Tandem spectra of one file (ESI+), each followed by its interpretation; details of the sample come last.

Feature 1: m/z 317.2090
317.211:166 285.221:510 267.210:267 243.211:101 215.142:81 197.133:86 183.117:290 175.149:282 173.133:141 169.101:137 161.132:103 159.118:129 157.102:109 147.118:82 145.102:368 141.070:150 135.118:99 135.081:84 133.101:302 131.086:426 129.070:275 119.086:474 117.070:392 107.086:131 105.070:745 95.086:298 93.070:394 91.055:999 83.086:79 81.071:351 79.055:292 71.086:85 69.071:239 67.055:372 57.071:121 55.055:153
Ion formula probably C20H29O3+. Confidence 0.81. It comes off at 474 s.
Fragment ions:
  m/z 317.211 C20H29O3+ precursor
  m/z 243.211 C18H27+ (C2H2O3 lost)
  m/z 215.142 C15H19O+
  m/z 197.133 C15H17+
  m/z 183.117 C14H15+
  m/z 175.149 C13H19+
  m/z 173.133 C13H17+
  m/z 169.101 C13H13+
  m/z 161.132 C12H17+
  m/z 159.118 C12H15+
  m/z 157.102 C12H13+
  m/z 147.118 C11H15+
  m/z 145.102 C11H13+
  m/z 141.070 C11H9+
  m/z 135.118 C10H15+
  m/z 135.081 C9H11O+
  m/z 133.101 C10H13+
  m/z 131.086 C10H11+
  m/z 129.070 C10H9+
  m/z 119.086 C9H11+
  m/z 117.070 C9H9+
  m/z 107.086 C8H11+
  m/z 105.070 C8H9+
  m/z 95.086 C7H11+
  m/z 93.070 C7H9+
  m/z 91.055 C7H7+
  m/z 83.086 C6H11+
  m/z 81.071 C6H9+
  m/z 79.055 C6H7+
  m/z 71.086 C5H11+
  m/z 69.071 C5H9+
  m/z 67.055 C5H7+
  m/z 57.071 C4H9+
  m/z 55.055 C4H7+

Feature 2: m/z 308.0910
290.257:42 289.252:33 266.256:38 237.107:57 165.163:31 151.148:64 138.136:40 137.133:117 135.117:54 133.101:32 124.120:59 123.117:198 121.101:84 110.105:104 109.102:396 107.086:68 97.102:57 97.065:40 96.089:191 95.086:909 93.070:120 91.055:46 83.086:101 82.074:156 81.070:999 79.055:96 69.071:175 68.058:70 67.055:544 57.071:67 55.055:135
Precursor ion composition C18H14NO4+; no structure assigned. It comes off at 490 s.
Fragment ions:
  m/z 91.055 C7H7+
  m/z 79.055 C6H7+
  m/z 67.055 C5H7+
  m/z 55.055 C4H7+

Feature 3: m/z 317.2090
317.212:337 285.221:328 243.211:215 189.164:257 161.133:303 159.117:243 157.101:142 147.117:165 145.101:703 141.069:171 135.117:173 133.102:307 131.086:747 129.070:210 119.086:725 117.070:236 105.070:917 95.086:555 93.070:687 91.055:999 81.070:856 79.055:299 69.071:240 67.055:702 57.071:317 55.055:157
Ion formula probably C20H29O3+. Confidence 0.81. It comes off at 475 s.
Fragment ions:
  m/z 317.212 C20H29O3+ precursor
  m/z 243.211 C18H27+ (C2H2O3 lost)
  m/z 189.164 C14H21+
  m/z 161.133 C12H17+
  m/z 159.117 C12H15+
  m/z 157.101 C12H13+
  m/z 147.117 C11H15+
  m/z 145.101 C11H13+
  m/z 141.069 C11H9+
  m/z 135.117 C10H15+
  m/z 133.102 C10H13+
  m/z 131.086 C10H11+
  m/z 129.070 C10H9+
  m/z 119.086 C9H11+
  m/z 117.070 C9H9+
  m/z 105.070 C8H9+
  m/z 95.086 C7H11+
  m/z 93.070 C7H9+
  m/z 91.055 C7H7+
  m/z 81.070 C6H9+
  m/z 79.055 C6H7+
  m/z 69.071 C5H9+
  m/z 67.055 C5H7+
  m/z 57.071 C4H9+
  m/z 55.055 C4H7+

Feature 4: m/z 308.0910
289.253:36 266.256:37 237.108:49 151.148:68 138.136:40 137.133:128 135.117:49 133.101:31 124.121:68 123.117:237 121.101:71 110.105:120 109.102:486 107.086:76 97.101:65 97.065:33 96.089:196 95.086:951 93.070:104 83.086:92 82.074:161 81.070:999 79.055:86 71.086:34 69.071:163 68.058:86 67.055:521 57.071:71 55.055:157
The ion is best explained as C18H14NO4+. It comes off at 491 s.
Fragment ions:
  m/z 79.055 C6H7+
  m/z 67.055 C5H7+
  m/z 55.055 C4H7+

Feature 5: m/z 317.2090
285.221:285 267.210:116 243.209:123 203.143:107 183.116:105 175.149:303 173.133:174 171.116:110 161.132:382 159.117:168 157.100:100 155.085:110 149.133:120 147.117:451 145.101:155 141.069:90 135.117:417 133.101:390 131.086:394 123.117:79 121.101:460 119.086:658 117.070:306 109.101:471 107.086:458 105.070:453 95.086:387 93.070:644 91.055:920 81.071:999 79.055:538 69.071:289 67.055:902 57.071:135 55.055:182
Ion C20H29O3+, likely [M+H]+ of C20H28O3; structure open. Confidence 0.89. It comes off at 522 s.
Fragment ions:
  m/z 203.143 C14H19O+
  m/z 183.116 C14H15+
  m/z 175.149 C13H19+
  m/z 173.133 C13H17+
  m/z 171.116 C13H15+
  m/z 161.132 C12H17+
  m/z 159.117 C12H15+
  m/z 155.085 C12H11+
  m/z 149.133 C11H17+
  m/z 147.117 C11H15+
  m/z 145.101 C11H13+
  m/z 141.069 C11H9+
  m/z 135.117 C10H15+
  m/z 133.101 C10H13+
  m/z 131.086 C10H11+
  m/z 123.117 C9H15+
  m/z 121.101 C9H13+
  m/z 119.086 C9H11+
  m/z 117.070 C9H9+
  m/z 109.101 C8H13+
  m/z 107.086 C8H11+
  m/z 105.070 C8H9+
  m/z 95.086 C7H11+
  m/z 93.070 C7H9+
  m/z 91.055 C7H7+
  m/z 81.071 C6H9+
  m/z 79.055 C6H7+
  m/z 69.071 C5H9+
  m/z 67.055 C5H7+
  m/z 57.071 C4H9+
  m/z 55.055 C4H7+

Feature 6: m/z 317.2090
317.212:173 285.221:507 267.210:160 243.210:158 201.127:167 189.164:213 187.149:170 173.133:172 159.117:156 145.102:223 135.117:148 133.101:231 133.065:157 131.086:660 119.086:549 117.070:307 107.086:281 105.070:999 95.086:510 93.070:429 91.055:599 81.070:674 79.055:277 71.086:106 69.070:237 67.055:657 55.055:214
Ion formula probably C20H29O3+. Confidence 0.81. It comes off at 501 s.
Fragment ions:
  m/z 317.212 C20H29O3+ precursor
  m/z 243.210 C18H27+ (C2H2O3 lost)
  m/z 201.127 C14H17O+
  m/z 189.164 C14H21+
  m/z 187.149 C14H19+
  m/z 173.133 C13H17+
  m/z 159.117 C12H15+
  m/z 145.102 C11H13+
  m/z 135.117 C10H15+
  m/z 133.101 C10H13+
  m/z 133.065 C9H9O+
  m/z 131.086 C10H11+
  m/z 119.086 C9H11+
  m/z 117.070 C9H9+
  m/z 107.086 C8H11+
  m/z 105.070 C8H9+
  m/z 95.086 C7H11+
  m/z 93.070 C7H9+
  m/z 91.055 C7H7+
  m/z 81.070 C6H9+
  m/z 79.055 C6H7+
  m/z 71.086 C5H11+
  m/z 69.070 C5H9+
  m/z 67.055 C5H7+
  m/z 55.055 C4H7+

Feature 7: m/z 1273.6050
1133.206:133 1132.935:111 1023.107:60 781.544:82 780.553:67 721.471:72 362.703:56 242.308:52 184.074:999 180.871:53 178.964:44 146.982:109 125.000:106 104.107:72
Unassigned. It comes off at 519 s.

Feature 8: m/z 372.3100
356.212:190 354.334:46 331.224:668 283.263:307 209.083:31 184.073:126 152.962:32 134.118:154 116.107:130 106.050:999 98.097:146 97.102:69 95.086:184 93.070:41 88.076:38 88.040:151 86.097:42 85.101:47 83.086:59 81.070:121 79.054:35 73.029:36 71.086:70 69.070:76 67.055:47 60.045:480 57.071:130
The ion is C21H42NO4+. Confidence 1.00. It comes off at 479 s.
Fragment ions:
  m/z 283.263 C18H35O2+ (C3H7NO2 lost)
  m/z 134.118 C6H16NO2+
  m/z 116.107 C6H14NO+
  m/z 106.050 C3H8NO3+
  m/z 98.097 C6H12N+
  m/z 97.102 C7H13+
  m/z 95.086 C7H11+
  m/z 93.070 C7H9+
  m/z 88.040 C3H6NO2+
  m/z 86.097 C5H12N+
  m/z 85.101 C6H13+
  m/z 83.086 C6H11+
  m/z 81.070 C6H9+
  m/z 71.086 C5H11+
  m/z 69.070 C5H9+
  m/z 67.055 C5H7+
  m/z 60.045 C2H6NO+
  m/z 57.071 C4H9+

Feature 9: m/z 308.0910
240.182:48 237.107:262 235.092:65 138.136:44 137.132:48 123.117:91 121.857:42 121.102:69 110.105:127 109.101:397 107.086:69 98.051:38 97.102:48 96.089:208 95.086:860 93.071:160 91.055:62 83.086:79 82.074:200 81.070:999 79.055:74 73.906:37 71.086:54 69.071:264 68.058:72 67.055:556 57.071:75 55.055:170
The ion is best explained as C18H14NO4+. It comes off at 495 s.
Fragment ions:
  m/z 91.055 C7H7+
  m/z 79.055 C6H7+
  m/z 67.055 C5H7+
  m/z 55.055 C4H7+

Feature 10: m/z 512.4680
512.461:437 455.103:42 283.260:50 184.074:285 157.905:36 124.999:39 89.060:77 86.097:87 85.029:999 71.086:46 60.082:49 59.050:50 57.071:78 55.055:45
The ion is C31H62NO4+. Confidence 0.99. It comes off at 504 s.
Fragment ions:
  m/z 86.097 C5H12N+
  m/z 85.029 C4H5O2+
  m/z 71.086 C5H11+
  m/z 60.082 C3H10N+
  m/z 59.050 C3H7O+
  m/z 57.071 C4H9+
  m/z 55.055 C4H7+

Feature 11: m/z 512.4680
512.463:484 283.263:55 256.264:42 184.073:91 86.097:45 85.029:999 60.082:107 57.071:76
Level 3: CAR 24:0 | C31H61NO4 | [M+H]+. Branching and the place of the chain on the backbone are not determined. It comes off at 505 s.
Fragment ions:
  m/z 512.463 C31H62NO4+ precursor
  m/z 283.263 C18H35O2+
  m/z 256.264 C16H34NO+
  m/z 86.097 C5H12N+
  m/z 85.029 C4H5O2+
  m/z 60.082 C3H10N+
  m/z 57.071 C4H9+

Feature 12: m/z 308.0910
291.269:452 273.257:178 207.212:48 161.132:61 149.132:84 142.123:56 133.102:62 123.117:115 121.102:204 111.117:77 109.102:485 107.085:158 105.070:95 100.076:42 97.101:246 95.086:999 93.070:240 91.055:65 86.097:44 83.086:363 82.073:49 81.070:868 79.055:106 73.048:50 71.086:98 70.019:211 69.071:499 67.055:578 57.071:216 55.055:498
The ion is best explained as C18H14NO4+. It comes off at 503 s.
Fragment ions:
  m/z 105.070 C8H9+
  m/z 91.055 C7H7+
  m/z 79.055 C6H7+
  m/z 67.055 C5H7+
  m/z 55.055 C4H7+

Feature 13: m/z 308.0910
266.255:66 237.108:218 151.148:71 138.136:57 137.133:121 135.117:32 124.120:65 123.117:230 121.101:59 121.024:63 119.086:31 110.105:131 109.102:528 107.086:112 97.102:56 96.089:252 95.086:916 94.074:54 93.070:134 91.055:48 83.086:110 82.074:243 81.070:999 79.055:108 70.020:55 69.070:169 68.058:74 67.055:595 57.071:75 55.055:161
The ion is best explained as C18H14NO4+. It comes off at 492 s.
Fragment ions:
  m/z 91.055 C7H7+
  m/z 79.055 C6H7+
  m/z 67.055 C5H7+
  m/z 55.055 C4H7+

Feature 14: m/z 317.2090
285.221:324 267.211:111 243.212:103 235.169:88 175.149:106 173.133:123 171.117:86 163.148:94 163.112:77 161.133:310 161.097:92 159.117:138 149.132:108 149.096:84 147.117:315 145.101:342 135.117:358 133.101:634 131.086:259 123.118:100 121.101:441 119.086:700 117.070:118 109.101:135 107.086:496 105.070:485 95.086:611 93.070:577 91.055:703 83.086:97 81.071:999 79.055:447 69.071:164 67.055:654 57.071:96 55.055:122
Ion formula probably C20H29O3+. Confidence 0.77. It comes off at 521 s.
Fragment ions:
  m/z 243.212 C18H27+ (C2H2O3 lost)
  m/z 235.169 C15H23O2+ (C5H6O lost)
  m/z 175.149 C13H19+
  m/z 173.133 C13H17+
  m/z 171.117 C13H15+
  m/z 163.148 C12H19+
  m/z 163.112 C11H15O+
  m/z 161.133 C12H17+
  m/z 161.097 C11H13O+
  m/z 159.117 C12H15+
  m/z 149.132 C11H17+
  m/z 149.096 C10H13O+
  m/z 147.117 C11H15+
  m/z 145.101 C11H13+
  m/z 135.117 C10H15+
  m/z 133.101 C10H13+
  m/z 131.086 C10H11+
  m/z 123.118 C9H15+
  m/z 121.101 C9H13+
  m/z 119.086 C9H11+
  m/z 117.070 C9H9+
  m/z 109.101 C8H13+
  m/z 107.086 C8H11+
  m/z 105.070 C8H9+
  m/z 95.086 C7H11+
  m/z 93.070 C7H9+
  m/z 91.055 C7H7+
  m/z 83.086 C6H11+
  m/z 81.071 C6H9+
  m/z 79.055 C6H7+
  m/z 69.071 C5H9+
  m/z 67.055 C5H7+
  m/z 57.071 C4H9+
  m/z 55.055 C4H7+

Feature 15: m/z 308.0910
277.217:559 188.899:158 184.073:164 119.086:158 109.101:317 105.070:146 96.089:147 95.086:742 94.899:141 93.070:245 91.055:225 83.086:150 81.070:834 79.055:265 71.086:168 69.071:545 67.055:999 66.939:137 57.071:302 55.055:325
Level 4: C18H14NO4+. It comes off at 480 s.
Fragment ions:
  m/z 105.070 C8H9+
  m/z 91.055 C7H7+
  m/z 79.055 C6H7+
  m/z 67.055 C5H7+
  m/z 55.055 C4H7+

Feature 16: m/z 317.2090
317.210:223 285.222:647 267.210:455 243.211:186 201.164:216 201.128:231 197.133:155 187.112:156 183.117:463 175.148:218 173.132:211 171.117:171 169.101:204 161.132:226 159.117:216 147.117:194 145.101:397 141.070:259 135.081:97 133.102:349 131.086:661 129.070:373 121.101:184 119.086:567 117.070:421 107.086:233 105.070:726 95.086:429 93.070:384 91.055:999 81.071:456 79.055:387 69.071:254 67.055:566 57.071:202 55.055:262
Ion formula probably C20H29O3+. Confidence 0.81. It comes off at 473 s.
Fragment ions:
  m/z 317.210 C20H29O3+ precursor
  m/z 243.211 C18H27+ (C2H2O3 lost)
  m/z 201.164 C15H21+
  m/z 201.128 C14H17O+
  m/z 197.133 C15H17+
  m/z 187.112 C13H15O+
  m/z 183.117 C14H15+
  m/z 175.148 C13H19+
  m/z 173.132 C13H17+
  m/z 171.117 C13H15+
  m/z 169.101 C13H13+
  m/z 161.132 C12H17+
  m/z 159.117 C12H15+
  m/z 147.117 C11H15+
  m/z 145.101 C11H13+
  m/z 141.070 C11H9+
  m/z 135.081 C9H11O+
  m/z 133.102 C10H13+
  m/z 131.086 C10H11+
  m/z 129.070 C10H9+
  m/z 121.101 C9H13+
  m/z 119.086 C9H11+
  m/z 117.070 C9H9+
  m/z 107.086 C8H11+
  m/z 105.070 C8H9+
  m/z 95.086 C7H11+
  m/z 93.070 C7H9+
  m/z 91.055 C7H7+
  m/z 81.071 C6H9+
  m/z 79.055 C6H7+
  m/z 69.071 C5H9+
  m/z 67.055 C5H7+
  m/z 57.071 C4H9+
  m/z 55.055 C4H7+

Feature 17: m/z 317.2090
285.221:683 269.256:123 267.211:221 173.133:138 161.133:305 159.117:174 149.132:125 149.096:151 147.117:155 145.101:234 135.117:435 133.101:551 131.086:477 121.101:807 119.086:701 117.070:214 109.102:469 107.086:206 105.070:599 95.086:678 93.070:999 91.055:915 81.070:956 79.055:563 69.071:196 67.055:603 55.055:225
Ion formula probably C20H29O3+. Confidence 0.54. It comes off at 524 s.
Fragment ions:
  m/z 173.133 C13H17+
  m/z 161.133 C12H17+
  m/z 159.117 C12H15+
  m/z 149.132 C11H17+
  m/z 149.096 C10H13O+
  m/z 147.117 C11H15+
  m/z 145.101 C11H13+
  m/z 135.117 C10H15+
  m/z 133.101 C10H13+
  m/z 131.086 C10H11+
  m/z 121.101 C9H13+
  m/z 119.086 C9H11+
  m/z 117.070 C9H9+
  m/z 109.102 C8H13+
  m/z 107.086 C8H11+
  m/z 105.070 C8H9+
  m/z 95.086 C7H11+
  m/z 93.070 C7H9+
  m/z 91.055 C7H7+
  m/z 81.070 C6H9+
  m/z 79.055 C6H7+
  m/z 69.071 C5H9+
  m/z 67.055 C5H7+
  m/z 55.055 C4H7+

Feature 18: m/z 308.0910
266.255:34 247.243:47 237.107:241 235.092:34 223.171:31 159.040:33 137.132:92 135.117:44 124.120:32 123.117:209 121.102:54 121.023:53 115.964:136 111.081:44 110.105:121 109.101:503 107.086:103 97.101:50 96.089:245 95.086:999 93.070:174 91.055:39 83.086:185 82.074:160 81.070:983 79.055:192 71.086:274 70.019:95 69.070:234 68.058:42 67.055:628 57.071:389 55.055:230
Formula only (level 4): ion C18H14NO4+; adduct uncertain. It comes off at 489 s.
Fragment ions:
  m/z 79.055 C6H7+
  m/z 67.055 C5H7+
  m/z 55.055 C4H7+

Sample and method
Sample origin: Papio
Mass spectrometer: Q Exactive
Preparation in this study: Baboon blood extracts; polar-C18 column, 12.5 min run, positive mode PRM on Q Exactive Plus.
Material: blood
Method: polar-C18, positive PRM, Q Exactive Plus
Dataset: Massive UTEP BB Pos PRM 04192019
Repository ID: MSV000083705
